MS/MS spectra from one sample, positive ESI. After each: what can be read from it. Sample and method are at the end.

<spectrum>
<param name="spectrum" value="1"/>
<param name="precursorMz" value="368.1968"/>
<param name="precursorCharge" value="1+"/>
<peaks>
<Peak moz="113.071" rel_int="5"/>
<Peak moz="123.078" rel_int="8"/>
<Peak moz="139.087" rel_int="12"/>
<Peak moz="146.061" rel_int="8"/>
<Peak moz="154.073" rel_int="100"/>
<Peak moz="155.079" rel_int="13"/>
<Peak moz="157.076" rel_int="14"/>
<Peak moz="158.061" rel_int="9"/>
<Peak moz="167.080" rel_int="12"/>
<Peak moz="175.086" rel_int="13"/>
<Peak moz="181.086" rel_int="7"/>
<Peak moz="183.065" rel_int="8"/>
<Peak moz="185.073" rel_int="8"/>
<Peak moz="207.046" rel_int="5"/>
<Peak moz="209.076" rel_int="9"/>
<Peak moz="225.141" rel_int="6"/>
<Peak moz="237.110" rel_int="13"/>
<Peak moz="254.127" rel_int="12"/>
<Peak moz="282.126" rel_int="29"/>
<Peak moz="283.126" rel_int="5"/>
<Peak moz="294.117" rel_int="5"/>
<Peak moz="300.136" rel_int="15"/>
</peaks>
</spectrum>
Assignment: Composition C21H26N3O3+; not identified further. RT = 3.6 min.
Fragment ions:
  113.071 C5H9N2O+
  139.087 C7H11N2O+
  154.073 C7H10N2O2+•
  157.076 C10H9N2+
  167.080 C8H11N2O2+
  175.086 C10H11N2O+
  181.086 C10H13O3+
  237.110 C11H15N3O3+•
  254.127 C15H16N3O+

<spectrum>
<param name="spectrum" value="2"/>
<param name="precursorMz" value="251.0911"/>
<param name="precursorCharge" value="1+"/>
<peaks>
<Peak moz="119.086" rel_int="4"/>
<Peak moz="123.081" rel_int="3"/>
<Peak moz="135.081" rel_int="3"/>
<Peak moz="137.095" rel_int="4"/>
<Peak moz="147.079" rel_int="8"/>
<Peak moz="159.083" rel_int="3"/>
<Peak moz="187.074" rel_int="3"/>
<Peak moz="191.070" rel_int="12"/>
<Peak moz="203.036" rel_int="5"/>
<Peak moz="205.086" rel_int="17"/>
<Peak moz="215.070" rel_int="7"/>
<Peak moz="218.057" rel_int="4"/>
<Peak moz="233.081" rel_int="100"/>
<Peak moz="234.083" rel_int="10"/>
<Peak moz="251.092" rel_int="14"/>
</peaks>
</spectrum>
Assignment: Best structure, with high confidence: Citrinin, CC1=C2C(=COC(C)C2C)C(=O)C(C(=O)O)=C1O (C13H14O5, [M+H]+). Class: Benzopyrans. RT = 3.9 min.
Fragment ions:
  137.095 C9H13O+
  147.079 C10H11O+
  191.070 C11H11O3+ (loss of C2H4O2)
  205.086 C12H13O3+ (loss of CH2O2)
  215.070 C13H11O3+ (loss of 2 H2O)
  233.081 C13H13O4+ (loss of H2O)
  251.092 C13H15O5+ precursor
Ranked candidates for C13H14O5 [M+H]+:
  Citrinin, CC1=C2C(=COC(C)C2C)C(=O)C(C(=O)O)=C1O (0.98)
  something else (0.02)

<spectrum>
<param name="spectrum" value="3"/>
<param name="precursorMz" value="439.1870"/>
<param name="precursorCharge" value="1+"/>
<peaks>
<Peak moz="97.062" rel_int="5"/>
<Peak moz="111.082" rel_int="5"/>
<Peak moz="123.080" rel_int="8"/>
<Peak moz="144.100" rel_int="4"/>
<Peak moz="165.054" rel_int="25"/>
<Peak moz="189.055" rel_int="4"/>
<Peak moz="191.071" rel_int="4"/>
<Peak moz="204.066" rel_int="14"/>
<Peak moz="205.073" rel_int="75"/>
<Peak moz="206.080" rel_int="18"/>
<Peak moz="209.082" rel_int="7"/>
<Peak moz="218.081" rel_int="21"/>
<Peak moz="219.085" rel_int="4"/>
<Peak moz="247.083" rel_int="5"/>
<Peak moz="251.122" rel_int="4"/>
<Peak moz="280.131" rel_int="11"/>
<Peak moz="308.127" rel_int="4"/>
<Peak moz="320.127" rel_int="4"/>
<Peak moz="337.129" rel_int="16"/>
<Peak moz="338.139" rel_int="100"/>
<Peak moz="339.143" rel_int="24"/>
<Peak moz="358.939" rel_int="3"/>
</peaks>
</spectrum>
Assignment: C24H26N2O6, [M+H]+: Brasiliamide A or an isomer (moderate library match). COc1cc(CC(=CNC(C)=O)N(CC(=O)Cc2ccccc2)C(C)=O)cc2c1OCO2. Compound class: Benzodioxoles. RT = 4.2 min.
Fragment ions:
  165.054 C9H9O3+
  189.055 C11H9O3+
  205.073 C11H11NO3+•
  206.080 C11H12NO3+
  218.081 C12H12NO3+
  308.127 C19H18NO3+
  320.127 C20H18NO3+
  337.129 C20H19NO4+•
  338.139 C20H20NO4+

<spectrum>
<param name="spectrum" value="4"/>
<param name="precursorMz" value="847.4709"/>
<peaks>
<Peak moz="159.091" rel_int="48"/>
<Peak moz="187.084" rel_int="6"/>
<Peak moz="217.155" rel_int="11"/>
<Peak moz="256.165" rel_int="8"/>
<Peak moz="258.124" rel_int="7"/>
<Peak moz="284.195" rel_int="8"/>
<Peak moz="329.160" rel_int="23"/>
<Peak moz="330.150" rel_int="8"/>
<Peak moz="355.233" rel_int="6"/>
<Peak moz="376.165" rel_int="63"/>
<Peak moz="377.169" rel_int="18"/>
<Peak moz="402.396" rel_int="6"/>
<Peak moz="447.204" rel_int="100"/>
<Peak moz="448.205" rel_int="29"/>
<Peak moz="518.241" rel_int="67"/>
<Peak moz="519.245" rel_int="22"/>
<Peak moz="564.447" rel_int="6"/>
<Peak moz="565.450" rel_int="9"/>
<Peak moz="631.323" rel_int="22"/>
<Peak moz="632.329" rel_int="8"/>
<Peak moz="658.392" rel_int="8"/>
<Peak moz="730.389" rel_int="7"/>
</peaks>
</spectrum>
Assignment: Not annotated. RT = 4.2 min

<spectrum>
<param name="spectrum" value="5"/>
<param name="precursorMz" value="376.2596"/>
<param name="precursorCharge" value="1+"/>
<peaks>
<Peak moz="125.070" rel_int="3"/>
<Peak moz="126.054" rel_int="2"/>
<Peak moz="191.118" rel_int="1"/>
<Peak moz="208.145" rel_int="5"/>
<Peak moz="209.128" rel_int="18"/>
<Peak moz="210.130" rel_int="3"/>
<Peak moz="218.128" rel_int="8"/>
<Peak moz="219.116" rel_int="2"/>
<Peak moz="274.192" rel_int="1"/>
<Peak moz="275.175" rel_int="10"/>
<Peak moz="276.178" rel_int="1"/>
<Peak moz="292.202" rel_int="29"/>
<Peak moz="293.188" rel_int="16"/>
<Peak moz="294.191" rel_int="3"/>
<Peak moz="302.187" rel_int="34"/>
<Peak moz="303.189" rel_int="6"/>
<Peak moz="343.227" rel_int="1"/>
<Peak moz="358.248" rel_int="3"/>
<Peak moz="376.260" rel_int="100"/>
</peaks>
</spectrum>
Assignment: Composition C21H34N3O3+; not identified further. Class: Benzene and substituted derivatives. RT = 4.4 min.
Fragment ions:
  125.070 C6H9N2O+
  126.054 C6H8NO2+
  191.118 C11H15N2O+
  208.145 C11H18N3O+
  209.128 C11H17N2O2+
  218.128 C12H16N3O+
  275.175 C16H23N2O2+
  292.202 C18H28O3+•
  293.188 C19H23N3+•
  302.187 C19H26O3+•
  358.248 C21H32N3O2+ (loss of H2O)
  376.260 C21H34N3O3+ precursor

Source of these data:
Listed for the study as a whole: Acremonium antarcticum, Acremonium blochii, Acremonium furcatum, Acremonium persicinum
Instrument: impact HD
Preparation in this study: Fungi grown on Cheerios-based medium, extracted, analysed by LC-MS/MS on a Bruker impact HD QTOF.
Medium: Cheerios-based medium
Method: LC-MS/MS, Bruker impact HD
Dataset: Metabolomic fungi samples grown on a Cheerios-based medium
Keywords: Metabolomic, fungi, Microbes, Cheerios
MassIVE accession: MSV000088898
